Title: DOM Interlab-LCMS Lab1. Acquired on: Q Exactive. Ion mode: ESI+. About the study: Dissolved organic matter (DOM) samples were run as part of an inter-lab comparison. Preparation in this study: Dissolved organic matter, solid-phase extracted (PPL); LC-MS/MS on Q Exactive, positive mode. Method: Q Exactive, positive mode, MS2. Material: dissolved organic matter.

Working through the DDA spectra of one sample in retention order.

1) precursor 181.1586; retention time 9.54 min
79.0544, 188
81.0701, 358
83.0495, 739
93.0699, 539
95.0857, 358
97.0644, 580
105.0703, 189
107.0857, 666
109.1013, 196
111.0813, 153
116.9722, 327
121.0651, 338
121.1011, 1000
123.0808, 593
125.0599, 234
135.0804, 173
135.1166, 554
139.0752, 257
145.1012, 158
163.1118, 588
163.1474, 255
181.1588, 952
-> Ion formula C12H21O+; adduct and structure open.
Fragment ions: 79.0544 = C6H7+; 81.0701 = C6H9+; 83.0495 = C5H7O+ (loss of C7H14); 93.0699 = C7H9+ (loss of C5H12O); 95.0857 = C7H11+ (loss of C5H10O); 97.0644 = C6H9O+ (loss of C6H12); 107.0857 = C8H11+ (loss of C4H10O); 109.1013 = C8H13+ (loss of C4H8O); 111.0813 = C7H11O+ (loss of C5H10); 121.1011 = C9H13+ (loss of C3H8O); 123.0808 = C8H11O+ (loss of C4H10); 135.1166 = C10H15+ (loss of C2H6O); 163.1474 = C12H19+ (loss of H2O); 181.1588 = precursor

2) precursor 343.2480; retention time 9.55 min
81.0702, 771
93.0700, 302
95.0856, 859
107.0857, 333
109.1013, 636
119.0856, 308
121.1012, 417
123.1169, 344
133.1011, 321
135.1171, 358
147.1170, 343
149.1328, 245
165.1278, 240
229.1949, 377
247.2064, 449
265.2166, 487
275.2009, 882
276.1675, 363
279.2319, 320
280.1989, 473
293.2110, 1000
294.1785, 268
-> C19H35O5+; most likely C19H34O5 as [M+H]+. No structure assigned.
Fragment ions: 81.0702 = C6H9+; 93.0700 = C7H9+; 95.0856 = C7H11+; 107.0857 = C8H11+; 109.1013 = C8H13+; 119.0856 = C9H11+; 121.1012 = C9H13+; 123.1169 = C9H15+; 133.1011 = C10H13+; 135.1171 = C10H15+; 147.1170 = C11H15+; 149.1328 = C11H17+; 165.1278 = C11H17O+; 229.1949 = C17H25+; 247.2064 = C17H27O+ (loss of C2H8O4); 265.2166 = C17H29O2+ (loss of C2H6O3); 275.2009 = C18H27O2+ (loss of CH8O3); 279.2319 = C18H31O2+ (loss of CH2O2 + H2O); 293.2110 = C18H29O3+ (loss of CH6O2)

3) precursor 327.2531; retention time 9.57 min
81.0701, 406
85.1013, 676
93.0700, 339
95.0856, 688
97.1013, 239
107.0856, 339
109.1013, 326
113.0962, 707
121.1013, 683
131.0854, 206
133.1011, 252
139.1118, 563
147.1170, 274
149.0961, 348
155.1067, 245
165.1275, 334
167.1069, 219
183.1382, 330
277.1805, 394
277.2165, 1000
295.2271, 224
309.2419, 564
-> C19H35O4+; most likely C19H34O4 as [M+H]+. No structure assigned. Class: Fatty Acyls.
Fragment ions: 81.0701 = C6H9+; 85.1013 = C6H13+; 93.0700 = C7H9+; 95.0856 = C7H11+; 97.1013 = C7H13+; 107.0856 = C8H11+; 109.1013 = C8H13+; 113.0962 = C7H13O+; 121.1013 = C9H13+; 131.0854 = C10H11+; 133.1011 = C10H13+; 139.1118 = C9H15O+; 147.1170 = C11H15+; 149.0961 = C10H13O+; 155.1067 = C9H15O2+; 165.1275 = C11H17O+; 167.1069 = C10H15O2+; 183.1382 = C11H19O2+; 277.2165 = C18H29O2+ (loss of CH6O2); 295.2271 = C18H31O3+ (loss of CH4O); 309.2419 = C19H33O3+ (loss of H2O)

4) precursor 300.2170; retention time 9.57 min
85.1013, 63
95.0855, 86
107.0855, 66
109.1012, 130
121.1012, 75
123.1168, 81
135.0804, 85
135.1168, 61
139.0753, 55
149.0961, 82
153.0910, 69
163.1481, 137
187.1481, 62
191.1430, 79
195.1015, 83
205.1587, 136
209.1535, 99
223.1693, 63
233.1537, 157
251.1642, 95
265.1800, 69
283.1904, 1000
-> Ion formula C16H30NO4+; adduct and structure open.
Fragment ions: 85.1013 = C6H13+; 95.0855 = C7H11+; 107.0855 = C8H11+; 109.1012 = C8H13+; 121.1012 = C9H13+; 123.1168 = C9H15+; 135.0804 = C9H11O+; 135.1168 = C10H15+; 139.0753 = C8H11O2+; 149.0961 = C10H13O+; 153.0910 = C9H13O2+; 163.1481 = C12H19+; 187.1481 = C14H19+; 191.1430 = C13H19O+; 205.1587 = C14H21O+ (loss of C2H9NO3); 209.1535 = C13H21O2+ (loss of C3H9NO2); 223.1693 = C14H23O2+ (loss of C2H7NO2); 233.1537 = C15H21O2+ (loss of CH9NO2); 251.1642 = C15H23O3+ (loss of CH7NO); 265.1800 = C16H25O3+ (loss of H2O + NH3); 283.1904 = C16H27O4+ (loss of NH3)

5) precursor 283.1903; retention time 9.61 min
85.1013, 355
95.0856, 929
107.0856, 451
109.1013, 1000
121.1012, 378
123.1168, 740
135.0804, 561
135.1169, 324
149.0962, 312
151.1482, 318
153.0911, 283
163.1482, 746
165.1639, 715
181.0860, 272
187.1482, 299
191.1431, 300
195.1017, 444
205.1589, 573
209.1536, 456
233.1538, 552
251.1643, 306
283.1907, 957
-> Ion formula C16H27O4+; adduct and structure open.
Fragment ions: 85.1013 = C6H13+; 95.0856 = C7H11+; 107.0856 = C8H11+; 109.1013 = C8H13+; 121.1012 = C9H13+; 123.1168 = C9H15+; 135.0804 = C9H11O+; 135.1169 = C10H15+; 149.0962 = C10H13O+; 151.1482 = C11H19+; 153.0911 = C9H13O2+; 163.1482 = C12H19+; 165.1639 = C12H21+; 181.0860 = C10H13O3+; 187.1482 = C14H19+ (loss of C2H8O4); 191.1431 = C13H19O+ (loss of C3H8O3); 195.1017 = C11H15O3+ (loss of C5H12O); 205.1589 = C14H21O+ (loss of C2H6O3); 209.1536 = C13H21O2+ (loss of C3H6O2); 233.1538 = C15H21O2+ (loss of CH6O2); 251.1643 = C15H23O3+ (loss of CH4O); 283.1907 = precursor

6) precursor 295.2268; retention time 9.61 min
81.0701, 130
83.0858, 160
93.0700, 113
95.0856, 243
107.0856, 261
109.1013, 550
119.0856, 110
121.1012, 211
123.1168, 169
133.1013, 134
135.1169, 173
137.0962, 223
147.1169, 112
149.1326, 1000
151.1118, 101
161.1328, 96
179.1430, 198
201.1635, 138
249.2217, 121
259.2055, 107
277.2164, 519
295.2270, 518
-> Ion formula C18H31O3+; adduct and structure open.
Fragment ions: 81.0701 = C6H9+; 83.0858 = C6H11+; 93.0700 = C7H9+; 95.0856 = C7H11+; 107.0856 = C8H11+; 109.1013 = C8H13+; 119.0856 = C9H11+; 121.1012 = C9H13+; 123.1168 = C9H15+; 133.1013 = C10H13+; 135.1169 = C10H15+; 137.0962 = C9H13O+; 147.1169 = C11H15+; 149.1326 = C11H17+; 151.1118 = C10H15O+; 161.1328 = C12H17+; 179.1430 = C12H19O+; 201.1635 = C15H21+ (loss of C3H10O3); 249.2217 = C17H29O+ (loss of CH2O2); 259.2055 = C18H27O+ (loss of 2 H2O); 277.2164 = C18H29O2+ (loss of H2O); 295.2270 = precursor

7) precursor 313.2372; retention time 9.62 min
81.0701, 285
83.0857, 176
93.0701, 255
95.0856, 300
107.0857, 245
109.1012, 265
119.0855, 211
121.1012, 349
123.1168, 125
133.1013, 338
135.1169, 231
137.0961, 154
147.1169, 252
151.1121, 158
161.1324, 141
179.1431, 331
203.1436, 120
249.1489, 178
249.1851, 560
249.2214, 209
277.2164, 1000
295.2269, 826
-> C18H33O4+; most likely C18H32O4 as [M+H]+. No structure assigned.
Fragment ions: 81.0701 = C6H9+; 83.0857 = C6H11+; 93.0701 = C7H9+; 95.0856 = C7H11+; 107.0857 = C8H11+; 109.1012 = C8H13+; 119.0855 = C9H11+; 121.1012 = C9H13+; 123.1168 = C9H15+; 133.1013 = C10H13+; 135.1169 = C10H15+; 137.0961 = C9H13O+; 147.1169 = C11H15+; 151.1121 = C10H15O+; 161.1324 = C12H17+; 179.1431 = C12H19O+; 249.1851 = C16H25O2+ (loss of C2H8O2); 249.2214 = C17H29O+ (loss of CH2O2 + H2O); 277.2164 = C18H29O2+ (loss of 2 H2O); 295.2269 = C18H31O3+ (loss of H2O)

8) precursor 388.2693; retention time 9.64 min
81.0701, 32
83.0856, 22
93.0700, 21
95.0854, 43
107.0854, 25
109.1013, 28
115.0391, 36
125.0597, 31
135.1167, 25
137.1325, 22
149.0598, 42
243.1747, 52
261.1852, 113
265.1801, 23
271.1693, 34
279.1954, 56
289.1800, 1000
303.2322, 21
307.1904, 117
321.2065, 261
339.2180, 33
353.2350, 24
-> C20H38NO6+; most likely C20H34O6 as [M+NH4]+. No structure assigned.
Fragment ions: 95.0854 = C7H11+; 149.0598 = C9H9O2+; 243.1747 = C17H23O+; 261.1852 = C17H25O2+; 279.1954 = C17H27O3+; 289.1800 = C18H25O3+ (loss of C2H13NO3); 307.1904 = C18H27O4+ (loss of C2H11NO2); 321.2065 = C19H29O4+ (loss of CH9NO2)

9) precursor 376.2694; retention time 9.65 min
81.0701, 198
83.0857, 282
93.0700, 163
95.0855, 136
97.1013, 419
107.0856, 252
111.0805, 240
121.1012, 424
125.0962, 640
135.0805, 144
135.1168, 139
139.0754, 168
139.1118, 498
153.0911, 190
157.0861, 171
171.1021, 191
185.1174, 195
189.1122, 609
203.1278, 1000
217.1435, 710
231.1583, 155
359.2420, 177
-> C19H38NO6+; most likely C19H34O6 as [M+NH4]+. No structure assigned.
Fragment ions: 81.0701 = C6H9+; 83.0857 = C6H11+; 93.0700 = C7H9+; 95.0855 = C7H11+; 97.1013 = C7H13+; 107.0856 = C8H11+; 111.0805 = C7H11O+; 121.1012 = C9H13+; 125.0962 = C8H13O+; 135.0805 = C9H11O+; 135.1168 = C10H15+; 139.0754 = C8H11O2+; 139.1118 = C9H15O+; 153.0911 = C9H13O2+; 157.0861 = C8H13O3+; 171.1021 = C9H15O3+; 185.1174 = C10H17O3+; 189.1122 = C9H17O4+; 203.1278 = C10H19O4+; 217.1435 = C11H21O4+

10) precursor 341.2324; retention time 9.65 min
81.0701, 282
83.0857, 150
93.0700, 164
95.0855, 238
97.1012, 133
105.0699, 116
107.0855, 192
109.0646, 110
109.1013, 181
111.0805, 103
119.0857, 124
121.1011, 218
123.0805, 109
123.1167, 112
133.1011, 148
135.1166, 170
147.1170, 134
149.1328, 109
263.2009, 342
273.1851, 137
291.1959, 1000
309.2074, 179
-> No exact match. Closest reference: methyl (2E,6E,10R)-10,11-dihydroxy-3,7,11-trimethyldodeca-2,6-dienoate, COC(=O)C=C(C)CCC=C(C)CCC(O)C(C)(C)O ([M+H]+ 285.2060), shifted by +56.0262 (+C3H4O). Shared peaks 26, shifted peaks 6. Likely C19H32O5, observed as [M+H]+. Treat the relationship as a lead only.
Fragment ions: 81.0701 = C6H9+; 83.0857 = C6H11+; 93.0700 = C7H9+; 95.0855 = C7H11+; 105.0699 = C8H9+; 107.0855 = C8H11+; 109.0646 = C7H9O+; 109.1013 = C8H13+; 111.0805 = C7H11O+; 119.0857 = C9H11+; 121.1011 = C9H13+; 123.0805 = C8H11O+; 123.1167 = C9H15+; 133.1011 = C10H13+; 135.1166 = C10H15+; 147.1170 = C11H15+; 149.1328 = C11H17+; 263.2009 = C17H27O2+ (loss of C2H6O3); 273.1851 = C18H25O2+ (loss of CH8O3); 291.1959 = C18H27O3+ (loss of CH6O2)

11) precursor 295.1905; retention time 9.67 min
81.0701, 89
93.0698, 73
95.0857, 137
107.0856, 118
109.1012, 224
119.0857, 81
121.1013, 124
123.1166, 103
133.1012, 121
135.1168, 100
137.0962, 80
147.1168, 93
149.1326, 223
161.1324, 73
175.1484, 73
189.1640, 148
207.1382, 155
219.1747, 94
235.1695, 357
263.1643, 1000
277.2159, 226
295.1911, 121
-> C17H27O4+; most likely C17H26O4 as [M+H]+. No structure assigned.
Fragment ions: 81.0701 = C6H9+; 93.0698 = C7H9+; 95.0857 = C7H11+; 107.0856 = C8H11+; 109.1012 = C8H13+; 119.0857 = C9H11+; 121.1013 = C9H13+; 123.1166 = C9H15+; 133.1012 = C10H13+; 135.1168 = C10H15+; 137.0962 = C9H13O+; 147.1168 = C11H15+; 149.1326 = C11H17+; 161.1324 = C12H17+; 175.1484 = C13H19+; 189.1640 = C14H21+; 207.1382 = C13H19O2+ (loss of C4H8O2); 219.1747 = C15H23O+ (loss of C2H4O3); 235.1695 = C15H23O2+ (loss of C2H4O2); 263.1643 = C16H23O3+ (loss of CH4O); 295.1911 = precursor

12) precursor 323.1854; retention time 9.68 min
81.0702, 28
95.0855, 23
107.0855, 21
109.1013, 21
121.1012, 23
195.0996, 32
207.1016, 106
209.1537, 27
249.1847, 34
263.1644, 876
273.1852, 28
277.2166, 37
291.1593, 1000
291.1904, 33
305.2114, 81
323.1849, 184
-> Ion formula C18H27O5+; adduct and structure open.
Fragment ions: 207.1016 = C12H15O3+; 263.1644 = C16H23O3+ (loss of C2H4O2); 291.1593 = C17H23O4+ (loss of CH4O); 323.1849 = precursor
